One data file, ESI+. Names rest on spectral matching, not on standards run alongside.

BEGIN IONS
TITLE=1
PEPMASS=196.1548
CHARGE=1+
70.0654 727
72.0811 999
73.0650 997 C4H9O+ (C4H13NO3 lost)
83.9298 317
85.9455 240
89.0597 942 C4H9O2+ (C4H13NO2 lost)
98.0599 307
117.0912 862 C6H13O2+ (C2H9NO2 lost)
124.1123 260
125.9645 314
126.9723 420
131.9514 460
133.0863 477 C6H13O3+ (C2H9NO lost)
149.9613 514
169.1336 597
172.9778 555
174.9853 409
179.1281 476 C8H19O4+ (NH3 lost)
END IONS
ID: Composition C8H22NO4+; not identified further. Retention time: 98 s.

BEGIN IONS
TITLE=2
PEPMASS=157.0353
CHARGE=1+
58.0656 42
79.0214 999 C2H7OS+ (C2H6OS lost)
80.0247 24
83.0605 48
95.0604 359
96.0637 21
97.0076 21
106.9920 49
125.0027 53
125.0712 36
END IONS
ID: Composition C4H13O2S2+; not identified further. Retention time: 18 s.

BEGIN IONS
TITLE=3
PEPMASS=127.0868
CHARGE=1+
58.0656 55 C3H8N+ (C3H3NO lost)
69.0338 63 C4H5O+ (C2H6N2 lost)
81.0337 57 C5H5O+ (CH6N2 lost)
82.0653 179 C5H8N+ (CH3NO lost)
83.0605 143 C4H7N2+ (C2H4O lost)
84.0151 144
84.0445 61 C4H6NO+ (C2H5N lost)
84.9598 154
86.0601 56 C4H8NO+ (C2H3N lost)
95.0604 219 C5H7N2+ (CH4O lost)
97.0761 101 C5H9N2+ (CH2O lost)
100.0244 105
100.0758 60 C5H10NO+ (HCN lost)
105.0035 79
109.0286 95
109.0762 903 C6H9N2+ (H2O lost)
110.0795 64
127.0869 999 C6H11N2O+ precursor
END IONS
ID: Ion C6H11N2O+, likely [M+H]+ of C6H10N2O; structure open. Retention time: 15 s.

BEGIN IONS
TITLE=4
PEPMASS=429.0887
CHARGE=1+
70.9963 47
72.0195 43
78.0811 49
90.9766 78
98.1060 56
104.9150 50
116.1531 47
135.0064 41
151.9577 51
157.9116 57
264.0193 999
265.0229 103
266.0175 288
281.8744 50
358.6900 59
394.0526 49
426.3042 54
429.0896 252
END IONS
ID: Unknown. Retention time: 51 s.

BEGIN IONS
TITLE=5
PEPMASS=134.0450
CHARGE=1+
55.9349 21
58.0292 38
59.0496 999 C3H7O+ (CHNO3 lost)
69.9927 25
75.0443 37
87.0999 27
91.0543 38
97.0077 33
102.0187 268 C3H4NO3+ (CH4O lost)
103.0390 62
106.0652 26
106.9920 53
107.0605 24
108.0445 37
117.0547 60
118.0653 67
125.0027 49
134.0452 23 C4H8NO4+ precursor
END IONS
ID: Ion C4H8NO4+, likely [M+H]+ of C4H7NO4; structure open. Retention time: 29 s.

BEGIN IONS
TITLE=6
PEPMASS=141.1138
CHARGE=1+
58.0656 128 C3H8N+ (C3H5N3 lost)
71.0607 66 C3H7N2+ (C3H6N2 lost)
85.0761 410 C4H9N2+ (C2H4N2 lost)
86.0794 19
98.0713 188 C4H8N3+ (C2H5N lost)
112.0870 432 C5H10N3+ (CH3N lost)
113.0903 24
113.9638 13
141.1138 999 C6H13N4+ precursor
END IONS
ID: [M+H]+, C6H12N4, C1N2CN3CN1CN(C2)C3, Methenamine [level 2]. Compound class: Triazinanes. Retention time: 14 s.

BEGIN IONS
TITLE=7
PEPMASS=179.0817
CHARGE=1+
70.9421 7
83.0605 8 C4H7N2+ (C5H4O2 lost)
100.0757 28
105.0337 22 C7H5O+ (C2H6N2O lost)
111.9685 55
120.0685 19 C7H8N2+•
121.0762 24 C7H9N2+ (C2H2O2 lost)
129.9793 14
133.0763 40 C8H9N2+ (CH2O2 lost)
134.0796 5
139.9634 11
148.0759 8
149.0713 13 C8H9N2O+ (CH2O lost)
151.0867 6
157.9739 12
161.0710 190 C9H9N2O+ (H2O lost)
162.0739 12
179.0817 999 C9H11N2O2+ precursor
END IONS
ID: Composition C9H11N2O2+; not identified further. Retention time: 32 s.

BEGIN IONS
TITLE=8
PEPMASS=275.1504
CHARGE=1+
58.0656 55 C3H8N+
85.0761 139 C4H9N2+ (C10H10N2O2 lost)
105.0336 999 C7H5O+ (C7H14N4O lost)
106.0370 72
112.0871 82 C5H10N3+ (C9H9NO2 lost)
176.0708 807 C10H10NO2+ (C4H9N3 lost)
177.0743 93
217.0971 47 C12H13N2O2+ (C2H6N2 lost)
232.1084 40 C12H14N3O2+ (C2H5N lost)
246.1237 295 C13H16N3O2+ (CH3N lost)
247.1272 53
275.1503 97 C14H19N4O2+ precursor
END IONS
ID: Ion C14H19N4O2+; neutral C14H18N4O2, RDBE 8; structure open. Retention time: 144 s.

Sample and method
Sample metadata: a blank or control run
